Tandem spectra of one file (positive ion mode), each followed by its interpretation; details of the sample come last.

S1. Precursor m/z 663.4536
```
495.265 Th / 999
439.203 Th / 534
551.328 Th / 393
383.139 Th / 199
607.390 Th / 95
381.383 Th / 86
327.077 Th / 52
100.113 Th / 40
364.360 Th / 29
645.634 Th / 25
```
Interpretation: Unknown. Retention time: 1179 s.

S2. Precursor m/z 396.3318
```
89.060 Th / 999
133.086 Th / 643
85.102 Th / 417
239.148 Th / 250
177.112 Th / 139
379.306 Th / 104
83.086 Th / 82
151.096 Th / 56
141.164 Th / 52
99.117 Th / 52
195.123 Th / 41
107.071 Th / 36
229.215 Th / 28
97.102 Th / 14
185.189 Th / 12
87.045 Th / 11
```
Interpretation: C20H46NO6+; most likely C20H42O6 as [M+NH4]+. No structure assigned. Likely class: Organooxygen compounds. Retention time: 1183 s.
Fragment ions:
  379.306 C20H43O6+ loss of NH3
  195.123 C8H19O5+
  177.112 C8H17O4+
  151.096 C6H15O4+
  141.164 C10H21+
  133.086 C6H13O3+
  99.117 C7H15+
  89.060 C4H9O2+
  85.102 C6H13+
  83.086 C6H11+
Ranked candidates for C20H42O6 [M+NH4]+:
  2-[2-[2-[2-(2-decoxyethoxy)ethoxy]ethoxy]ethoxy]ethanol, CCCCCCCCCCOCCOCCOCCOCCOCCO: 0.52
  CCCCC(C)CCCCOCCOCCOCCOCCOCCO: 0.06
  CCCCCCC(C)CCOCCOCCOCCOCCOCCO: 0.05
  CC(C)CCCCCCCOCCOCCOCCOCCOCCO: 0.04
  CCCCCC(C)CCCOCCOCCOCCOCCOCCO: 0.04
  none of these: 0.29

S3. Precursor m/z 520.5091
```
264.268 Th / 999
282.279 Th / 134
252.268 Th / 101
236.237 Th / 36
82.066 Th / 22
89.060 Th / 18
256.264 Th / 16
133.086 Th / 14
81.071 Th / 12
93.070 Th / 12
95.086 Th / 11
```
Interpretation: Fragments are those of a ceramide. Mass fits Cer 18:1;O2/16:0, C34H67NO3, as [M+H-H2O]+. Double-bond positions are not determined. Retention time: 1186 s.

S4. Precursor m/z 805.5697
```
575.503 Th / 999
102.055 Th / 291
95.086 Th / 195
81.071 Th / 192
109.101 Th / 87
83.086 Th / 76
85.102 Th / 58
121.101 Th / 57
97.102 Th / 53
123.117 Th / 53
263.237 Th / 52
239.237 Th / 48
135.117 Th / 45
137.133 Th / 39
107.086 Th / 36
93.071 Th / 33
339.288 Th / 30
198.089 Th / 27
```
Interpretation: The ion is C45H83NaO8P+. This ion alone may not settle the call. Retention time: 1186 s.
Fragment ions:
  575.503 C35H68NaO4+
  135.117 C10H15+
  123.117 C9H15+
  121.101 C9H13+
  109.101 C8H13+
  97.102 C7H13+
  95.086 C7H11+
  85.102 C6H13+
  83.086 C6H11+
  81.071 C6H9+

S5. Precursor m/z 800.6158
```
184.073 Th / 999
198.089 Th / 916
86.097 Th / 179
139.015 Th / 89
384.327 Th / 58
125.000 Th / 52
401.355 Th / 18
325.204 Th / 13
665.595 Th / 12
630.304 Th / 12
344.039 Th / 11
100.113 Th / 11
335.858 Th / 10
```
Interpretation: The ion is C45H87NO8P+. Likely class: Glycerophospholipids. Retention time: 1188 s.
Fragment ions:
  384.327 C26H42NO+
  198.089 C6H17NO4P+
  184.073 C5H15NO4P+
  139.015 C3H8O4P+
  125.000 C2H6O4P+
  86.097 C5H12N+

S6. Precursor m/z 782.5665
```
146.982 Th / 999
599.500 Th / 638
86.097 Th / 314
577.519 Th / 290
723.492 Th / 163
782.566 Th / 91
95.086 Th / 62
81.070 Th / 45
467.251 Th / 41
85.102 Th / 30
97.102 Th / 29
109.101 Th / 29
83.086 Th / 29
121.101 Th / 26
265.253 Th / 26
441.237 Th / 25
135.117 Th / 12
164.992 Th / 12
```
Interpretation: The ion is C42H82NNaO8P+. Likely class: Glycerophospholipids. Retention time: 1189 s.
Fragment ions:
  782.566 precursor
  577.519 C35H70NaO4+
  146.982 C2H5NaO4P+
  95.086 C7H11+
  86.097 C5H12N+
  81.070 C6H9+

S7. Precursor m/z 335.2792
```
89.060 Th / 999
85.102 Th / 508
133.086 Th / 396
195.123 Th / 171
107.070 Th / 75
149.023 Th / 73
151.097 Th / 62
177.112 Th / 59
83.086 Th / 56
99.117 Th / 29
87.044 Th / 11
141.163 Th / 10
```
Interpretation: C18H39O5+; most likely C18H38O5 as [M+H]+. No structure assigned. Likely class: Organooxygen compounds. Retention time: 1190 s.
Fragment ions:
  195.123 C8H19O5+
  151.097 C6H15O4+
  107.070 C4H11O3+
  85.102 C6H13+
  83.086 C6H11+
Ranked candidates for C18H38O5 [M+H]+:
  2-[2-[2-(2-decoxyethoxy)ethoxy]ethoxy]ethanol, CCCCCCCCCCOCCOCCOCCOCCO: 0.30
  2-[2-[2-[2-(3-methylnonoxy)ethoxy]ethoxy]ethoxy]ethanol, CCCCCCC(C)CCOCCOCCOCCOCCO: 0.07
  2-[2-[2-[2-(8-methylnonoxy)ethoxy]ethoxy]ethoxy]ethanol, CC(C)CCCCCCCOCCOCCOCCOCCO: 0.06
  2-[2-[2-[2-(7-methylnonoxy)ethoxy]ethoxy]ethoxy]ethanol, CCC(C)CCCCCCOCCOCCOCCOCCO: 0.03
  none of these: 0.54

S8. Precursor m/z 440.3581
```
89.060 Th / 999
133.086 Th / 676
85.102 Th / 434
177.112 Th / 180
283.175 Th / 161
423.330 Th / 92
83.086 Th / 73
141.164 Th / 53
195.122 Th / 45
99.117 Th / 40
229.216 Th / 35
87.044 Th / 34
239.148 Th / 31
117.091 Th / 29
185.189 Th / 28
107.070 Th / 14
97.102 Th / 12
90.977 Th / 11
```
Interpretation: C22H50NO7+; most likely C22H46O7 as [M+NH4]+. No structure assigned. Likely class: Organooxygen compounds. Retention time: 1191 s.
Fragment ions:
  177.112 C8H17O4+
  141.164 C10H21+
  133.086 C6H13O3+
  99.117 C7H15+
  89.060 C4H9O2+
  85.102 C6H13+
  83.086 C6H11+
Ranked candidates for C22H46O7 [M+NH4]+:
  CCCCCCCCCCOCCOCCOCCOCCOCCOCCO: 0.45
  CC(C)CCCCCCCOCCOCCOCCOCCOCCOCCO: 0.06
  none of these: 0.49

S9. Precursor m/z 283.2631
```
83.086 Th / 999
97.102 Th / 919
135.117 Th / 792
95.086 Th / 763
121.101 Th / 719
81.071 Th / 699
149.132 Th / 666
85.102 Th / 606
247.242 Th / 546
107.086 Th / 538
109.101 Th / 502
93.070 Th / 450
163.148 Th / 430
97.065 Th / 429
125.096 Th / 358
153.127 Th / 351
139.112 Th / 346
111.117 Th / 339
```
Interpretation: The ion is C18H35O2+. Retention time: 1193 s.
Fragment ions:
  153.127 C10H17O+
  149.132 C11H17+
  139.112 C9H15O+
  135.117 C10H15+
  125.096 C8H13O+
  121.101 C9H13+
  111.117 C8H15+
  109.101 C8H13+
  107.086 C8H11+
  97.102 C7H13+
  97.065 C6H9O+
  95.086 C7H11+
  93.070 C7H9+
  85.102 C6H13+
  83.086 C6H11+
  81.071 C6H9+

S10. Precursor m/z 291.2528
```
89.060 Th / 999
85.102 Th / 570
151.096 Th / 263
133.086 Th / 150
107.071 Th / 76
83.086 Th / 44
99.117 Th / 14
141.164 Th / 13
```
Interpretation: C16H35O4+; most likely C16H34O4 as [M+H]+. No structure assigned. Likely class: Organooxygen compounds. Retention time: 1194 s.
Fragment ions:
  151.096 C6H15O4+
  107.071 C4H11O3+
  85.102 C6H13+
  83.086 C6H11+
Ranked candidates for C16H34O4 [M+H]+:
  2-[2-(2-decoxyethoxy)ethoxy]ethanol, CCCCCCCCCCOCCOCCOCCO: 0.30
  2-[2-[2-(8-methylnonoxy)ethoxy]ethoxy]ethanol, CC(C)CCCCCCCOCCOCCOCCO: 0.16
  2-[2-[2-(7-methylnonoxy)ethoxy]ethoxy]ethanol, CCC(C)CCCCCCOCCOCCOCCO: 0.06
  2-[2-[2-(3-methylnonoxy)ethoxy]ethoxy]ethanol, CCCCCCC(C)CCOCCOCCOCCO: 0.06
  none of these: 0.42

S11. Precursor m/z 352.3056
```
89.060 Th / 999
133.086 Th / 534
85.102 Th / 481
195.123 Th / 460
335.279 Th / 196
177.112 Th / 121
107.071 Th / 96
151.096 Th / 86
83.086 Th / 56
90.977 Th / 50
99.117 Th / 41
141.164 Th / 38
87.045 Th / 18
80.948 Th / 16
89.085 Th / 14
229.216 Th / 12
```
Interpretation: C18H42NO5+; most likely C18H38O5 as [M+NH4]+. No structure assigned. Likely class: Organooxygen compounds. Retention time: 1197 s.
Fragment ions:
  195.123 C8H19O5+
  151.096 C6H15O4+
  107.071 C4H11O3+
  99.117 C7H15+
  85.102 C6H13+
  83.086 C6H11+
Ranked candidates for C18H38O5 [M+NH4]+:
  2-[2-[2-(2-decoxyethoxy)ethoxy]ethoxy]ethanol, CCCCCCCCCCOCCOCCOCCOCCO: 0.20
  2-[2-[2-[2-(8-methylnonoxy)ethoxy]ethoxy]ethoxy]ethanol, CC(C)CCCCCCCOCCOCCOCCOCCO: 0.05
  none of these: 0.75

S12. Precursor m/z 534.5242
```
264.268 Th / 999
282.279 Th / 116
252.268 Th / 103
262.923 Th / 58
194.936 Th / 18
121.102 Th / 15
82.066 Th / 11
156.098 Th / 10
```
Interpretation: Cer 18:1;O2/17:0, C35H69NO3, [M+H-H2O]+; ceramide by its class-specific fragments. Retention time: 1199 s.

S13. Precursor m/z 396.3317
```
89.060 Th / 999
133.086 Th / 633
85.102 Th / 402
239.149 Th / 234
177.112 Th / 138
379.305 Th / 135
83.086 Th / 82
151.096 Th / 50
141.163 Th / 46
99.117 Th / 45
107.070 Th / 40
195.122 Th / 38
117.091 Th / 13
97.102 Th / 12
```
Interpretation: C20H46NO6+; most likely C20H42O6 as [M+NH4]+. No structure assigned. Likely class: Organooxygen compounds. Retention time: 1200 s.
Fragment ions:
  177.112 C8H17O4+
  151.096 C6H15O4+
  133.086 C6H13O3+
  99.117 C7H15+
  89.060 C4H9O2+
  85.102 C6H13+
  83.086 C6H11+
Ranked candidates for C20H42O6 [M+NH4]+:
  2-[2-[2-[2-(2-decoxyethoxy)ethoxy]ethoxy]ethoxy]ethanol, CCCCCCCCCCOCCOCCOCCOCCOCCO: 0.52
  CCCCC(C)CCCCOCCOCCOCCOCCOCCO: 0.06
  CCCCCCC(C)CCOCCOCCOCCOCCOCCO: 0.05
  CC(C)CCCCCCCOCCOCCOCCOCCOCCO: 0.04
  CCCCCC(C)CCCOCCOCCOCCOCCOCCO: 0.04
  none of these: 0.29

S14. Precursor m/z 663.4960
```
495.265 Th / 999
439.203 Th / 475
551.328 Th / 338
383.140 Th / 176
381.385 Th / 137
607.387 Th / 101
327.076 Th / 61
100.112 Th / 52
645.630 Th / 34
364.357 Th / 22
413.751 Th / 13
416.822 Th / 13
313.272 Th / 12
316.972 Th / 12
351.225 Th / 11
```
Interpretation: Unassigned. Retention time: 1201 s.

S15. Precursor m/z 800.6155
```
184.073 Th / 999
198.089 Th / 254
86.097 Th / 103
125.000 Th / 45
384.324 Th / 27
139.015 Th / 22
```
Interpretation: The ion is C45H87NO8P+. Likely class: Glycerophospholipids. Retention time: 1205 s.
Fragment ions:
  198.089 C6H17NO4P+
  184.073 C5H15NO4P+
  125.000 C2H6O4P+
  86.097 C5H12N+

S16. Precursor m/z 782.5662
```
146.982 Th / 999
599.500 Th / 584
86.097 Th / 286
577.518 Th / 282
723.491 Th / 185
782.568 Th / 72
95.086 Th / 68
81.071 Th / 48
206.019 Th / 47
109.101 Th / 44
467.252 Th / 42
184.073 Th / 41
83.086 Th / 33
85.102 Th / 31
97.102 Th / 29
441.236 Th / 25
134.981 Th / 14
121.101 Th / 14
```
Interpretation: Lipid PC 34:1 (C42H82NO8P, [M+Na]+); chains and positions are not fixed. Retention time: 1207 s.
Fragment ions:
  782.568 precursor
  577.518 C35H70NaO4+
  206.019 C4H10NNaO5P+
  146.982 C2H5NaO4P+
  109.101 C8H13+
  95.086 C7H11+
  86.097 C5H12N+
  81.071 C6H9+

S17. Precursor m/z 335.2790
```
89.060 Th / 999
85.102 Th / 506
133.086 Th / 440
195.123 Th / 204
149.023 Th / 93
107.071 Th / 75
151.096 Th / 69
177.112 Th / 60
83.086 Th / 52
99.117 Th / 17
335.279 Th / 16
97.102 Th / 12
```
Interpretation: C18H39O5+; most likely C18H38O5 as [M+H]+. No structure assigned. Likely class: Organooxygen compounds. Retention time: 1207 s.
Fragment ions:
  335.279 precursor
  195.123 C8H19O5+
  151.096 C6H15O4+
  107.071 C4H11O3+
  85.102 C6H13+
  83.086 C6H11+
Ranked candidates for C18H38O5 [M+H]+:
  2-[2-[2-(2-decoxyethoxy)ethoxy]ethoxy]ethanol, CCCCCCCCCCOCCOCCOCCOCCO: 0.30
  2-[2-[2-[2-(3-methylnonoxy)ethoxy]ethoxy]ethoxy]ethanol, CCCCCCC(C)CCOCCOCCOCCOCCO: 0.07
  2-[2-[2-[2-(8-methylnonoxy)ethoxy]ethoxy]ethoxy]ethanol, CC(C)CCCCCCCOCCOCCOCCOCCO: 0.06
  2-[2-[2-[2-(7-methylnonoxy)ethoxy]ethoxy]ethoxy]ethanol, CCC(C)CCCCCCOCCOCCOCCOCCO: 0.03
  none of these: 0.54

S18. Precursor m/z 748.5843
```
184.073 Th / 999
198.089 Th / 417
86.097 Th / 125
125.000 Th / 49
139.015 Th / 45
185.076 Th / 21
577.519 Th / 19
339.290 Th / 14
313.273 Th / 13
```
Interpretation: phosphatidylcholine; PC 33:0; C41H82NO8P; [M+H]+. Retention time: 1209 s.
Fragment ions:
  198.089 C6H17NO4P+
  184.073 C5H15NO4P+
  139.015 C3H8O4P+
  125.000 C2H6O4P+
  86.097 C5H12N+

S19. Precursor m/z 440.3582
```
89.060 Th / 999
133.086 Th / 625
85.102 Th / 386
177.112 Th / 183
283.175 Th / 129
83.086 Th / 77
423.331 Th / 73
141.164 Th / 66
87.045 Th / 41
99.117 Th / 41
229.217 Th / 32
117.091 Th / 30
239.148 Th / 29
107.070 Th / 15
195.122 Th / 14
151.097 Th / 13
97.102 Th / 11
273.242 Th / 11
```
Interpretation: C22H50NO7+; most likely C22H46O7 as [M+NH4]+. No structure assigned. Likely class: Organooxygen compounds. Retention time: 1209 s.
Fragment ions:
  177.112 C8H17O4+
  141.164 C10H21+
  133.086 C6H13O3+
  99.117 C7H15+
  89.060 C4H9O2+
  87.045 C4H7O2+
  85.102 C6H13+
  83.086 C6H11+
Ranked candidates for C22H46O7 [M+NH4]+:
  CCCCCCCCCCOCCOCCOCCOCCOCCOCCO: 0.45
  CC(C)CCCCCCCOCCOCCOCCOCCOCCOCCO: 0.06
  none of these: 0.49

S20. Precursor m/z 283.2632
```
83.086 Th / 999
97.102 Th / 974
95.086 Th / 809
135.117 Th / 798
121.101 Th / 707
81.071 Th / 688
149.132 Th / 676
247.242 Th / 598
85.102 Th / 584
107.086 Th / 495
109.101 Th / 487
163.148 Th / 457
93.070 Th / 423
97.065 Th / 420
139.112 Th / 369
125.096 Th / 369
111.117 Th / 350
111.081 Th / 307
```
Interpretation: The ion is C18H35O2+. Retention time: 1211 s.
Fragment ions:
  149.132 C11H17+
  139.112 C9H15O+
  135.117 C10H15+
  125.096 C8H13O+
  121.101 C9H13+
  111.117 C8H15+
  111.081 C7H11O+
  109.101 C8H13+
  107.086 C8H11+
  97.102 C7H13+
  97.065 C6H9O+
  95.086 C7H11+
  93.070 C7H9+
  85.102 C6H13+
  83.086 C6H11+
  81.071 C6H9+

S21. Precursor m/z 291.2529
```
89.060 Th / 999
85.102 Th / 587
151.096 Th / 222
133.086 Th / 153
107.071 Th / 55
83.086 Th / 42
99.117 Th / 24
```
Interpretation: C16H35O4+; most likely C16H34O4 as [M+H]+. No structure assigned. Likely class: Organooxygen compounds. Retention time: 1213 s.
Fragment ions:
  151.096 C6H15O4+
  107.071 C4H11O3+
  85.102 C6H13+
  83.086 C6H11+
Ranked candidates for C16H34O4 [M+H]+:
  2-[2-(2-decoxyethoxy)ethoxy]ethanol, CCCCCCCCCCOCCOCCOCCO: 0.30
  2-[2-[2-(8-methylnonoxy)ethoxy]ethoxy]ethanol, CC(C)CCCCCCCOCCOCCOCCO: 0.16
  2-[2-[2-(7-methylnonoxy)ethoxy]ethoxy]ethanol, CCC(C)CCCCCCOCCOCCOCCO: 0.06
  2-[2-[2-(3-methylnonoxy)ethoxy]ethoxy]ethanol, CCCCCCC(C)CCOCCOCCOCCO: 0.06
  none of these: 0.42

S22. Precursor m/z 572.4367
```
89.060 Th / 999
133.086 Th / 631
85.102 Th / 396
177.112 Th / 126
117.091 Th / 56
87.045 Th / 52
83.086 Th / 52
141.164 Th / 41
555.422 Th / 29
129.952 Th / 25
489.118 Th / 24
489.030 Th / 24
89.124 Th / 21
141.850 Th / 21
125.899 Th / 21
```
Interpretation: C28H62NO10+; most likely C28H58O10 as [M+NH4]+. No structure assigned. Likely class: Organooxygen compounds. Retention time: 1213 s.
Fragment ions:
  141.164 C10H21+
  133.086 C6H13O3+
  117.091 C6H13O2+
  89.060 C4H9O2+
  87.045 C4H7O2+
  85.102 C6H13+
  83.086 C6H11+
Ranked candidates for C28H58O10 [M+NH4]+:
  CCCCCCCCCCOCCOCCOCCOCCOCCOCCOCCOCCOCCO: 0.40
  CC(C)CCCCCCCOCCOCCOCCOCCOCCOCCOCCOCCOCCO: 0.05
  none of these: 0.55

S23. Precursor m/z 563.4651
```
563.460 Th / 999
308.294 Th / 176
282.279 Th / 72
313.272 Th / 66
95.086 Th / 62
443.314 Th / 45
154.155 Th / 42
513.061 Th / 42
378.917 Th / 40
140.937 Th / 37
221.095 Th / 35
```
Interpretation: Not annotated. Retention time: 1214 s.

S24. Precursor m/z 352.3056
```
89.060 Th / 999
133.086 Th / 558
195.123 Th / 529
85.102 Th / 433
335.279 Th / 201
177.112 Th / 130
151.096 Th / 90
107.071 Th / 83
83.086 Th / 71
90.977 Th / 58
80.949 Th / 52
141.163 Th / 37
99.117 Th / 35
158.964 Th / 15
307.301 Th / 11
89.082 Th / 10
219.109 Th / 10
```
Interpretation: C18H42NO5+; most likely C18H38O5 as [M+NH4]+. No structure assigned. Likely class: Organooxygen compounds. Retention time: 1217 s.
Fragment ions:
  195.123 C8H19O5+
  151.096 C6H15O4+
  107.071 C4H11O3+
  85.102 C6H13+
  83.086 C6H11+
Ranked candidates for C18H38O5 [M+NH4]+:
  2-[2-[2-(2-decoxyethoxy)ethoxy]ethoxy]ethanol, CCCCCCCCCCOCCOCCOCCOCCO: 0.20
  2-[2-[2-[2-(8-methylnonoxy)ethoxy]ethoxy]ethoxy]ethanol, CC(C)CCCCCCCOCCOCCOCCOCCO: 0.05
  none of these: 0.75

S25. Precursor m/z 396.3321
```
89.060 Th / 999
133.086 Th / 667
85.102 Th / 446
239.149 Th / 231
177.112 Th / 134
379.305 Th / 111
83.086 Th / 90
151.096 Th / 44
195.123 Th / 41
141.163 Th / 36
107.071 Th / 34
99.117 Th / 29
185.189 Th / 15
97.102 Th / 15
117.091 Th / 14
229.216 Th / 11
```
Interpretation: C20H46NO6+; most likely C20H42O6 as [M+NH4]+. No structure assigned. Likely class: Organooxygen compounds. Retention time: 1218 s.
Fragment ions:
  239.149 C10H23O6+
  195.123 C8H19O5+
  177.112 C8H17O4+
  151.096 C6H15O4+
  133.086 C6H13O3+
  89.060 C4H9O2+
  85.102 C6H13+
  83.086 C6H11+
Ranked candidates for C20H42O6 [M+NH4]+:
  2-[2-[2-[2-(2-decoxyethoxy)ethoxy]ethoxy]ethoxy]ethanol, CCCCCCCCCCOCCOCCOCCOCCOCCO: 0.52
  CCCCC(C)CCCCOCCOCCOCCOCCOCCO: 0.06
  CCCCCCC(C)CCOCCOCCOCCOCCOCCO: 0.05
  CC(C)CCCCCCCOCCOCCOCCOCCOCCO: 0.04
  CCCCCC(C)CCCOCCOCCOCCOCCOCCO: 0.04
  none of these: 0.29

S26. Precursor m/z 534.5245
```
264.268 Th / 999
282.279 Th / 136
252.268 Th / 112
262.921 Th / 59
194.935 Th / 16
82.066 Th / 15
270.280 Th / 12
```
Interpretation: Level 3: Cer 18:1;O2/17:0 | C35H69NO3 | [M+H-H2O]+. Double-bond positions are not determined. Retention time: 1219 s.

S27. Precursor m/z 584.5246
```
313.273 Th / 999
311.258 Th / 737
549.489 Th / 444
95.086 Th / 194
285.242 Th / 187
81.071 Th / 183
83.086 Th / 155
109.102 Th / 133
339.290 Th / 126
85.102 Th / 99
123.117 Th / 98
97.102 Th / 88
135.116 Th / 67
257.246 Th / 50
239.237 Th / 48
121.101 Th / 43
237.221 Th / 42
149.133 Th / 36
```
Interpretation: [M+NH4]+ of DG 16:0_16:1, C35H66O5 (rule-based lipid annotation). Retention time: 1222 s.
Fragment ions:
  549.489 C35H65O4+ loss of H2O + NH3
  339.290 C21H39O3+
  239.237 C16H31O+
  123.117 C9H15+
  121.101 C9H13+
  109.102 C8H13+
  97.102 C7H13+
  95.086 C7H11+
  85.102 C6H13+
  83.086 C6H11+
  81.071 C6H9+

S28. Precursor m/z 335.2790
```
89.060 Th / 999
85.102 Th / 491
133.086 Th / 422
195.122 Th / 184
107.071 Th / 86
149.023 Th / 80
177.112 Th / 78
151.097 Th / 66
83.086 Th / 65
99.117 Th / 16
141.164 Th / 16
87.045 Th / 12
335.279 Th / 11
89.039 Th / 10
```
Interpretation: C18H39O5+; most likely C18H38O5 as [M+H]+. No structure assigned. Likely class: Organooxygen compounds. Retention time: 1226 s.
Fragment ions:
  335.279 precursor
  195.122 C8H19O5+
  151.097 C6H15O4+
  107.071 C4H11O3+
  85.102 C6H13+
  83.086 C6H11+
Ranked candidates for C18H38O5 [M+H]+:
  2-[2-[2-(2-decoxyethoxy)ethoxy]ethoxy]ethanol, CCCCCCCCCCOCCOCCOCCOCCO: 0.30
  2-[2-[2-[2-(3-methylnonoxy)ethoxy]ethoxy]ethoxy]ethanol, CCCCCCC(C)CCOCCOCCOCCOCCO: 0.07
  2-[2-[2-[2-(8-methylnonoxy)ethoxy]ethoxy]ethoxy]ethanol, CC(C)CCCCCCCOCCOCCOCCOCCO: 0.06
  2-[2-[2-[2-(7-methylnonoxy)ethoxy]ethoxy]ethoxy]ethanol, CCC(C)CCCCCCOCCOCCOCCOCCO: 0.03
  none of these: 0.54

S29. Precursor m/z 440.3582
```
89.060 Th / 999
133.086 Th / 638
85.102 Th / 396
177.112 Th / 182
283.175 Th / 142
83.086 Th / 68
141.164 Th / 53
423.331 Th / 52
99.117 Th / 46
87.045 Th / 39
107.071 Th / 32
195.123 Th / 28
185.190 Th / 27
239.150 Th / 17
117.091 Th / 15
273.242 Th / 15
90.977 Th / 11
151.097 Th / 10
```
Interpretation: C22H50NO7+; most likely C22H46O7 as [M+NH4]+. No structure assigned. Likely class: Organooxygen compounds. Retention time: 1227 s.
Fragment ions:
  177.112 C8H17O4+
  141.164 C10H21+
  133.086 C6H13O3+
  99.117 C7H15+
  89.060 C4H9O2+
  85.102 C6H13+
  83.086 C6H11+
Ranked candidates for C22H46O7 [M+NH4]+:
  CCCCCCCCCCOCCOCCOCCOCCOCCOCCO: 0.45
  CC(C)CCCCCCCOCCOCCOCCOCCOCCOCCO: 0.06
  none of these: 0.49

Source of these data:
Species: Homo sapiens
Acquired on: Exactive (Thermo Scientific)
Run details: strain: HepG2; treatment: palmitate; material: hepatoma cells; extract: chloroform/methanol
Data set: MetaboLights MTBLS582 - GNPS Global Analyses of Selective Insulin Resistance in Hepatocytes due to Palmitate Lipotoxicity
Tags: Homo sapiens
